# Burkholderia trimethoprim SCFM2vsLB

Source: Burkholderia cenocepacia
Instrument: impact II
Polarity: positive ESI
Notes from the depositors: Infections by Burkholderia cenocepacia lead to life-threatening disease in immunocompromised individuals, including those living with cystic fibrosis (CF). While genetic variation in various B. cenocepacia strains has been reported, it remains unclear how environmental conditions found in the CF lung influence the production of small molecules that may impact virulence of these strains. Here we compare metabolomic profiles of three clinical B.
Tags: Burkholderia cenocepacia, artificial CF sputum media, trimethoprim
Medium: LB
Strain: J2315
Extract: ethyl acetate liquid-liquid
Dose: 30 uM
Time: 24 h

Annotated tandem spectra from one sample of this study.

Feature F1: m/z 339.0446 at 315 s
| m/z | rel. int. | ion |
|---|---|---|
| 123.0663 | 34 | C5H7N4+ |
| 216.1001 | 16 |  |
| 245.1041 | 5 | C12H13N4O2+ |
| 323.0141 | 52 | C12H12BrN4O2+ |
| 325.0113 | 42 |  |
| 339.0455 | 100 | precursor |
-> Brodimoprim, COc1cc(Cc2cnc(N)nc2N)cc(OC)c1Br or a close isomer (C13H15BrN4O2, [M+H]+). Likely class: Phenol ethers.
Candidates for C13H15BrN4O2 [M+H]+, with the chance of each: Brodimoprim, COc1cc(Cc2cnc(N)nc2N)cc(OC)c1Br 0.44; COc1cc(Cc2cnc(N)nc2N)cc(Br)c1OC 0.21; COc1cc(Br)c(Cc2cnc(N)nc2N)cc1OC 0.05; none of these 0.30

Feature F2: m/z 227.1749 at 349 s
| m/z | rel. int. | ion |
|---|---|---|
| 72.0440 | 5 | C3H6NO+ |
| 86.0964 | 70 | C5H12N+ |
| 98.0965 | 5 | C6H12N+ |
| 114.0913 | 13 | C6H12NO+ |
| 154.1590 | 18 | C10H20N+ |
| 182.1539 | 13 | C11H20NO+ |
| 199.1805 | 16 | C11H23N2O+ |
| 227.1752 | 100 | precursor |
-> Composition C12H23N2O2+; not identified further.

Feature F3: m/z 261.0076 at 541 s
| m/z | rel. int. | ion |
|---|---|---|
| 91.0542 | 9 |  |
| 102.0910 | 5 |  |
| 123.0265 | 22 |  |
| 124.0343 | 25 |  |
| 138.0503 | 18 |  |
| 151.0222 | 10 |  |
| 156.0061 | 12 |  |
| 166.0080 | 4 |  |
| 168.9786 | 7 |  |
| 171.0304 | 21 |  |
| 179.0173 | 5 |  |
| 184.0020 | 27 |  |
| 199.0249 | 73 | C9H11OS2+ |
| 202.9658 | 9 |  |
| 211.9966 | 68 |  |
| 214.0104 | 15 |  |
| 227.0198 | 58 | C10H11O2S2+ |
| 230.9605 | 50 | C8H7O2S3+ |
| 245.9841 | 32 |  |
| 261.0078 | 100 | precursor |
-> Level 3: C10H12O2S3 | [M+H]+ | C1(SC)=C(SC)C(=O)C(SC)=C(C)C1=O or isomer

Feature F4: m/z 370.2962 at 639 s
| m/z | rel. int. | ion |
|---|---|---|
| 69.0702 | 4 |  |
| 72.0449 | 8 | C3H6NO+ |
| 81.0705 | 13 | C6H9+ |
| 83.0861 | 7 | C6H11+ |
| 90.0555 | 99 | C3H8NO2+ |
| 91.0574 | 6 |  |
| 93.0706 | 4 | C7H9+ |
| 95.0862 | 18 | C7H11+ |
| 97.1018 | 6 | C7H13+ |
| 107.0863 | 4 |  |
| 109.1019 | 8 | C8H13+ |
| 121.1020 | 4 | C9H13+ |
| 263.2379 | 3 |  |
| 334.2740 | 10 | C21H36NO2+ |
| 352.2850 | 49 | C21H38NO3+ |
| 370.2954 | 100 | precursor |
-> Composition C21H40NO4+; not identified further.

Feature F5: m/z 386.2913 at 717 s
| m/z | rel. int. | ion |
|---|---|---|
| 72.0454 | 9 | C3H6NO+ |
| 83.0863 | 14 | C6H11+ |
| 90.0555 | 80 | C3H8NO2+ |
| 95.0861 | 11 | C7H11+ |
| 97.1020 | 13 | C7H13+ |
| 121.1014 | 9 | C9H13+ |
| 135.1174 | 10 | C10H15+ |
| 149.1338 | 4 | C11H17+ |
| 255.2318 | 18 | C16H31O2+ |
| 326.2683 | 22 | C19H36NO3+ |
| 344.2798 | 18 | C19H38NO4+ |
| 368.2793 | 38 | C21H38NO4+ |
| 386.2895 | 100 | precursor |
-> Ion C21H40NO5+, likely [M+H]+ of C21H39NO5; structure open.

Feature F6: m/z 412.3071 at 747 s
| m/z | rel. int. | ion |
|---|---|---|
| 67.0550 | 3 | C5H7+ |
| 69.0707 | 3 | C5H9+ |
| 72.0450 | 7 | C3H6NO+ |
| 79.0552 | 3 | C6H7+ |
| 81.0708 | 15 | C6H9+ |
| 83.0864 | 7 | C6H11+ |
| 90.0558 | 67 | C3H8NO2+ |
| 91.0569 | 4 |  |
| 93.0709 | 5 | C7H9+ |
| 95.0865 | 22 | C7H11+ |
| 97.1021 | 7 | C7H13+ |
| 107.0867 | 5 | C8H11+ |
| 109.1020 | 13 | C8H13+ |
| 111.1178 | 3 |  |
| 121.1020 | 6 | C9H13+ |
| 123.1181 | 5 | C9H15+ |
| 133.1022 | 3 | C10H13+ |
| 135.1180 | 4 | C10H15+ |
| 147.1180 | 3 | C11H15+ |
| 149.1337 | 4 | C11H17+ |
| 263.2382 | 9 | C18H31O+ |
| 281.2483 | 5 | C18H33O2+ |
| 323.2592 | 8 | C20H35O3+ |
| 334.2747 | 4 | C21H36NO2+ |
| 352.2858 | 20 | C21H38NO3+ |
| 370.2961 | 15 | C21H40NO4+ |
| 394.2956 | 38 | C23H40NO4+ |
| 412.3064 | 100 | precursor |
-> Composition C23H42NO5+; not identified further. Likely class: Carboxylic acids and derivatives.
